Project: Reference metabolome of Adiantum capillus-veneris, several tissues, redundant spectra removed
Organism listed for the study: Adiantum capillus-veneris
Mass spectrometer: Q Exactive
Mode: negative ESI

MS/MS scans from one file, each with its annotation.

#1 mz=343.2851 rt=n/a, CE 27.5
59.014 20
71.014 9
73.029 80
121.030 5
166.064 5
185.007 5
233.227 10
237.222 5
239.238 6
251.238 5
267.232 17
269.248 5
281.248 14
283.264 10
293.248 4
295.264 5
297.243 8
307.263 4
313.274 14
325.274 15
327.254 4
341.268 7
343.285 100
Composition C20H39O4-; not identified further. Confidence 0.99.
Annotated peaks: 343.285 = C20H39O4- precursor; 327.254 = C19H35O4- (CH4 lost); 283.264 = C18H35O2- (C2H4O2 lost); 251.238 = C17H31O- (C3H8O3 lost); 239.238 = C16H31O-; 73.029 = C3H5O2-; 71.014 = C3H3O2-; 59.014 = C2H3O2-

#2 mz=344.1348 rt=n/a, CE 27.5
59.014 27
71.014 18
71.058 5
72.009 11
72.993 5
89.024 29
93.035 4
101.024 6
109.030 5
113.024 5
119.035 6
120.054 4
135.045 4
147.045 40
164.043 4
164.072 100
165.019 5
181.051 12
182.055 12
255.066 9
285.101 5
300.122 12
Composition C15H22NO8-; not identified further. Confidence 0.97.
Possible structures for C15H23NO8 [M-H]- (probability): NC(Cc1ccccc1)C(=O)OC(O)C(O)C(O)C(O)C(O)CO, p=0.34; O=C(O)C(Cc1ccccc1)NC(O)C(O)C(O)C(O)C(O)CO, p=0.08; something else, p=0.58
Annotated peaks: 300.122 = C14H20O7-•; 255.066 = C15H11O4- (H11NO4 lost); 181.051 = C9H9O4-; 165.019 = C8H5O4-; 164.072 = C9H10NO2-; 147.045 = C9H7O2-; 135.045 = C8H7O2-; 119.035 = C4H7O4-; 113.024 = C5H5O3-; 109.030 = C6H5O2-; 101.024 = C4H5O3-; 93.035 = C6H5O-; 89.024 = C3H5O3-; 72.993 = C2HO3-; 72.009 = C2H2NO2-; 71.014 = C3H3O2-; 59.014 = C2H3O2-

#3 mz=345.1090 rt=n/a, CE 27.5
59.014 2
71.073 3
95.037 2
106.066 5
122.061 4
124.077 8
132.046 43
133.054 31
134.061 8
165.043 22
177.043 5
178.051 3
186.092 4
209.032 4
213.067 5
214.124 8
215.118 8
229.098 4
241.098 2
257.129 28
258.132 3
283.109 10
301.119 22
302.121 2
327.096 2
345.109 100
C17H17N2O6-; most likely C17H18N2O6 as [M-H]-. No structure assigned. Confidence 0.98.
Annotated peaks: 345.109 = C17H17N2O6- precursor; 301.119 = C16H17N2O4- (CO2 lost); 283.109 = C16H15N2O3- (CH2O3 lost); 257.129 = C15H17N2O2- (C2O4 lost); 241.098 = C14H13N2O2-; 229.098 = C13H13N2O2-; 214.124 = C14H16NO-; 213.067 = C12H9N2O2-; 186.092 = C12H12NO-; 178.051 = C9H8NO3-; 177.043 = C9H7NO3-•; 165.043 = C8H7NO3-•; 134.061 = C8H8NO-; 133.054 = C8H7NO-•; 132.046 = C8H6NO-; 124.077 = C7H10NO-; 122.061 = C7H8NO-; 106.066 = C7H8N-; 59.014 = C2H3O2-

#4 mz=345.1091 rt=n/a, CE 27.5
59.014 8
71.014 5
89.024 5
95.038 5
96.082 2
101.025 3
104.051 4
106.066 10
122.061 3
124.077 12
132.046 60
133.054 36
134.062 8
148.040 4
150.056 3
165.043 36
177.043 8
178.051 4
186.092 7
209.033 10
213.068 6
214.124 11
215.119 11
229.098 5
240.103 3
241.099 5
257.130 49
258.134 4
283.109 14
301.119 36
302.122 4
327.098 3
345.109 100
C17H17N2O6-; most likely C17H18N2O6 as [M-H]-. No structure assigned. Confidence 0.98.
Annotated peaks: 345.109 = C17H17N2O6- precursor; 301.119 = C16H17N2O4- (CO2 lost); 283.109 = C16H15N2O3- (CH2O3 lost); 257.130 = C15H17N2O2- (C2O4 lost); 241.099 = C14H13N2O2-; 240.103 = C15H14NO2-; 229.098 = C13H13N2O2-; 215.119 = C13H15N2O-; 214.124 = C14H16NO-; 213.068 = C12H9N2O2-; 209.033 = C9H7NO5-•; 186.092 = C12H12NO-; 178.051 = C9H8NO3-; 177.043 = C9H7NO3-•; 165.043 = C8H7NO3-•; 150.056 = C8H8NO2-; 148.040 = C8H6NO2-; 134.062 = C8H8NO-; 133.054 = C8H7NO-•; 132.046 = C8H6NO-; 124.077 = C7H10NO-; 122.061 = C7H8NO-; 106.066 = C7H8N-; 104.051 = C7H6N-; 101.025 = C4H5O3-; 96.082 = C6H10N-; 89.024 = C3H5O3-; 71.014 = C3H3O2-; 59.014 = C2H3O2-

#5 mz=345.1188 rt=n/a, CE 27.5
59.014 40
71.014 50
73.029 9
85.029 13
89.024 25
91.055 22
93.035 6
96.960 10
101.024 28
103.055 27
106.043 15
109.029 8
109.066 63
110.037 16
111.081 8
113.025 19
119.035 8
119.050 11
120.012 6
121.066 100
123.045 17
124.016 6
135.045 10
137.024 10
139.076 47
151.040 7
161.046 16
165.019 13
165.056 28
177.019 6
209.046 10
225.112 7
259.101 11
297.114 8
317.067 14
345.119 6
Composition C15H21O9-; not identified further. Confidence 1.00.
Annotated peaks: 345.119 = C15H21O9- precursor; 209.046 = C10H9O5-; 177.019 = C9H5O4-; 165.056 = C9H9O3-; 165.019 = C8H5O4-; 161.046 = C6H9O5-; 151.040 = C8H7O3-; 139.076 = C8H11O2-; 137.024 = C7H5O3-; 135.045 = C8H7O2-; 123.045 = C7H7O2-; 121.066 = C8H9O-; 119.050 = C8H7O-; 119.035 = C4H7O4-; 113.025 = C5H5O3-; 111.081 = C7H11O-; 110.037 = C6H6O2-•; 109.066 = C7H9O-; 109.029 = C6H5O2-; 106.043 = C7H6O-•; 103.055 = C8H7-; 101.024 = C4H5O3-; 93.035 = C6H5O-; 91.055 = C7H7-; 89.024 = C3H5O3-; 85.029 = C4H5O2-; 73.029 = C3H5O2-; 71.014 = C3H3O2-; 59.014 = C2H3O2-

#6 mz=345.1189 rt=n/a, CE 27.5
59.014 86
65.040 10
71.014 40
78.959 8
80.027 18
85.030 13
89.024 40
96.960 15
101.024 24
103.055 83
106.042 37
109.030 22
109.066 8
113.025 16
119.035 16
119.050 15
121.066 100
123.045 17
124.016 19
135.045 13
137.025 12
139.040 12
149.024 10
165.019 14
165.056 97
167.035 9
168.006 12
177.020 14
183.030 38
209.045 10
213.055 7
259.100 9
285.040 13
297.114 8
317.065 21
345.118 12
Composition C15H21O9-; not identified further. Confidence 1.00.
Annotated peaks: 345.118 = C15H21O9- precursor; 213.055 = C13H9O3-; 183.030 = C8H7O5-; 177.020 = C9H5O4-; 168.006 = C7H4O5-•; 167.035 = C8H7O4-; 165.056 = C9H9O3-; 165.019 = C8H5O4-; 149.024 = C8H5O3-; 139.040 = C7H7O3-; 137.025 = C7H5O3-; 135.045 = C8H7O2-; 124.016 = C6H4O3-•; 123.045 = C7H7O2-; 121.066 = C8H9O-; 119.050 = C8H7O-; 119.035 = C4H7O4-; 113.025 = C5H5O3-; 109.066 = C7H9O-; 109.030 = C6H5O2-; 106.042 = C7H6O-•; 103.055 = C8H7-; 101.024 = C4H5O3-; 89.024 = C3H5O3-; 85.030 = C4H5O2-; 80.027 = C5H4O-•; 71.014 = C3H3O2-; 65.040 = C5H5-; 59.014 = C2H3O2-

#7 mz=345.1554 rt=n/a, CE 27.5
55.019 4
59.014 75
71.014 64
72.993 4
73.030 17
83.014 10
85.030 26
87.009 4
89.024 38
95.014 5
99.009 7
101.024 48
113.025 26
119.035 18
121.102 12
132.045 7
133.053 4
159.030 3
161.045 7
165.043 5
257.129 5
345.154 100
Composition C16H25O8-; not identified further. Confidence 1.00.
Annotated peaks: 345.154 = C16H25O8- precursor; 161.045 = C6H9O5-; 159.030 = C6H7O5-; 121.102 = C9H13-; 119.035 = C4H7O4-; 113.025 = C5H5O3-; 101.024 = C4H5O3-; 99.009 = C4H3O3-; 95.014 = C5H3O2-; 89.024 = C3H5O3-; 87.009 = C3H3O3-; 85.030 = C4H5O2-; 83.014 = C4H3O2-; 73.030 = C3H5O2-; 72.993 = C2HO3-; 71.014 = C3H3O2-; 59.014 = C2H3O2-; 55.019 = C3H3O-

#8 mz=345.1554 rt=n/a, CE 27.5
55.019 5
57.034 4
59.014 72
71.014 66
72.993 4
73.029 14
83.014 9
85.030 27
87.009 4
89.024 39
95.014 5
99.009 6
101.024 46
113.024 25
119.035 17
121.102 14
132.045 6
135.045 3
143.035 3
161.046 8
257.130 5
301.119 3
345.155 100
C16H25O8-; most likely C16H26O8 as [M-H]-. No structure assigned. Confidence 0.99.
Annotated peaks: 345.155 = C16H25O8- precursor; 161.046 = C6H9O5-; 143.035 = C6H7O4-; 135.045 = C8H7O2-; 121.102 = C9H13-; 119.035 = C4H7O4-; 113.024 = C5H5O3-; 101.024 = C4H5O3-; 99.009 = C4H3O3-; 95.014 = C5H3O2-; 89.024 = C3H5O3-; 87.009 = C3H3O3-; 85.030 = C4H5O2-; 83.014 = C4H3O2-; 73.029 = C3H5O2-; 72.993 = C2HO3-; 71.014 = C3H3O2-; 59.014 = C2H3O2-; 57.034 = C3H5O-; 55.019 = C3H3O-

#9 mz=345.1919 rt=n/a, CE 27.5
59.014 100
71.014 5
Composition C17H29O7-; not identified further. Confidence 0.93.
Annotated peaks: 71.014 = C3H3O2-; 59.014 = C2H3O2-

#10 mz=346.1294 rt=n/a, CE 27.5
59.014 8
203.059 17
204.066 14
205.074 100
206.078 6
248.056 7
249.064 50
C18H20NO6-; most likely C18H21NO6 as [M-H]-. No structure assigned. Confidence 0.87.
Annotated peaks: 249.064 = C12H11NO5-•; 248.056 = C12H10NO5- (C6H10O lost); 205.074 = C11H11NO3-•; 204.066 = C11H10NO3-; 203.059 = C11H9NO3-•; 59.014 = C2H3O2-

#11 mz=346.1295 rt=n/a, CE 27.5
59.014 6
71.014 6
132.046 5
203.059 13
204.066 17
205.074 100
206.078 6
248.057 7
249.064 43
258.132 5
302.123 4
C18H20NO6-; most likely C18H21NO6 as [M-H]-. No structure assigned. Confidence 0.85.
Annotated peaks: 249.064 = C12H11NO5-•; 248.057 = C12H10NO5- (C6H10O lost); 205.074 = C11H11NO3-•; 204.066 = C11H10NO3-; 203.059 = C11H9NO3-•; 132.046 = C8H6NO-; 71.014 = C3H3O2-; 59.014 = C2H3O2-

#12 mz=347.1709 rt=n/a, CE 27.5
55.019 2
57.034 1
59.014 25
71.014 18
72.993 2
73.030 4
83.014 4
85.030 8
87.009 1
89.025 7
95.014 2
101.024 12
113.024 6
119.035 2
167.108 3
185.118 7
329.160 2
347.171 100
C16H27O8-; most likely C16H28O8 as [M-H]-. No structure assigned. Confidence 0.95.
Annotated peaks: 347.171 = C16H27O8- precursor; 185.118 = C10H17O3-; 167.108 = C10H15O2-; 119.035 = C4H7O4-; 113.024 = C5H5O3-; 101.024 = C4H5O3-; 95.014 = C5H3O2-; 89.025 = C3H5O3-; 87.009 = C3H3O3-; 85.030 = C4H5O2-; 83.014 = C4H3O2-; 73.030 = C3H5O2-; 72.993 = C2HO3-; 71.014 = C3H3O2-; 59.014 = C2H3O2-; 57.034 = C3H5O-; 55.019 = C3H3O-

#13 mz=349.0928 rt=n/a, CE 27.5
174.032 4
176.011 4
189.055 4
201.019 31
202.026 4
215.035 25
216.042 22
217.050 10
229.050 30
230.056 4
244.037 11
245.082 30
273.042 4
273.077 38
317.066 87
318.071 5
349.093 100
C17H17O8-; most likely C17H18O8 as [M-H]-. No structure assigned. Confidence 0.99.
Annotated peaks: 349.093 = C17H17O8- precursor; 317.066 = C16H13O7- (CH4O lost); 273.077 = C15H13O5- (C2H4O3 lost); 273.042 = C14H9O6- (C3H8O2 lost); 245.082 = C14H13O4-; 229.050 = C13H9O4-; 216.042 = C12H8O4-•; 215.035 = C12H7O4-; 189.055 = C11H9O3-

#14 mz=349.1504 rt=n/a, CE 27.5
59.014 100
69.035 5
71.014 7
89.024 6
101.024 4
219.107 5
Composition C15H25O9-; not identified further. Confidence 0.99.
Annotated peaks: 101.024 = C4H5O3-; 89.024 = C3H5O3-; 71.014 = C3H3O2-; 69.035 = C4H5O-; 59.014 = C2H3O2-

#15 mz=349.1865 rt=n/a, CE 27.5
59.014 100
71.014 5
Composition C16H29O8-; not identified further. Class: Fatty Acyls. Confidence 1.00.
Annotated peaks: 71.014 = C3H3O2-; 59.014 = C2H3O2-

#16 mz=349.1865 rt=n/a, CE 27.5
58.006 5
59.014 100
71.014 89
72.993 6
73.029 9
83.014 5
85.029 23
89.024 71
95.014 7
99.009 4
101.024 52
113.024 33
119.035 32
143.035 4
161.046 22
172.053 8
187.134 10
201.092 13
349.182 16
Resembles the [M-H]- spectrum of 2-(6-hydroxy-2,6-dimethylocta-2,7-dienoxy)-6-(hydroxymethyl)oxane-3,4,5-triol (C=CC(C)(O)CCC=C(C)COC1OC(CO)C(O)C(O)C1O, m/z 331.1762); the precursor differs by +H2O. Ion formula C16H29O8-. Probably water added: a hydrated form, or a less dehydrated ion of the same compound; the site is not known.
Annotated peaks: 187.134 = C10H19O3-; 161.046 = C6H9O5-; 143.035 = C6H7O4-; 119.035 = C4H7O4-; 113.024 = C5H5O3-; 101.024 = C4H5O3-; 99.009 = C4H3O3-; 95.014 = C5H3O2-; 89.024 = C3H5O3-; 85.029 = C4H5O2-; 83.014 = C4H3O2-; 73.029 = C3H5O2-; 72.993 = C2HO3-; 71.014 = C3H3O2-; 59.014 = C2H3O2-

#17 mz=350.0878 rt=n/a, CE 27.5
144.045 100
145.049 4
C16H16NO8-; most likely C16H17NO8 as [M-H]-. No structure assigned. Confidence 0.94.
Possible structures for C16H17NO8 [M-H]- (probability): O=C(O)c1cc(OC2OC(CO)C(O)C(O)C2O)nc2ccccc12 (in silico), p=0.07; O=C(O)c1nc2ccccc2cc1OC1OC(CO)C(O)C(O)C1O (in silico), p=0.06; something else, p=0.87
Annotated peaks: 144.045 = C9H6NO-

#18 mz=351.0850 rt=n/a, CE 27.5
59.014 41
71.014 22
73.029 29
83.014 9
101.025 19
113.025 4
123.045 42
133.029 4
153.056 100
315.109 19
C14H20ClO8-; most likely C14H20O8 as [M+Cl]-. No structure assigned. Confidence 0.95.
Possible structures for C14H20O8 [M+Cl]- (probability): 2-Hydroxy-4-(2-hydroxyethyl)phenyl-beta-D-glucopyranoside, OCCc1ccc(OC2OC(CO)C(O)C(O)C2O)c(O)c1, p=0.19; Cimidahurinine, OCCc1ccc(O)c(OC2OC(CO)C(O)C(O)C2O)c1, p=0.06; Hydroxytyrosol 1-O-glucoside, OCC1OC(OCCc2ccc(O)c(O)c2)C(O)C(O)C1O, p=0.06; OCCc1ccc(OC2C(O)OC(CO)C(O)C2O)c(O)c1, p=0.03; Grevilloside G, OCCc1cc(O)cc(OC2OC(CO)C(O)C(O)C2O)c1, p=0.03; something else, p=0.63
Annotated peaks: 315.109 = C14H19O8- (HCl lost); 153.056 = C8H9O3-; 133.029 = C8H5O2-; 123.045 = C7H7O2-; 113.025 = C5H5O3-; 101.025 = C4H5O3-; 83.014 = C4H3O2-; 73.029 = C3H5O2-; 71.014 = C3H3O2-; 59.014 = C2H3O2-
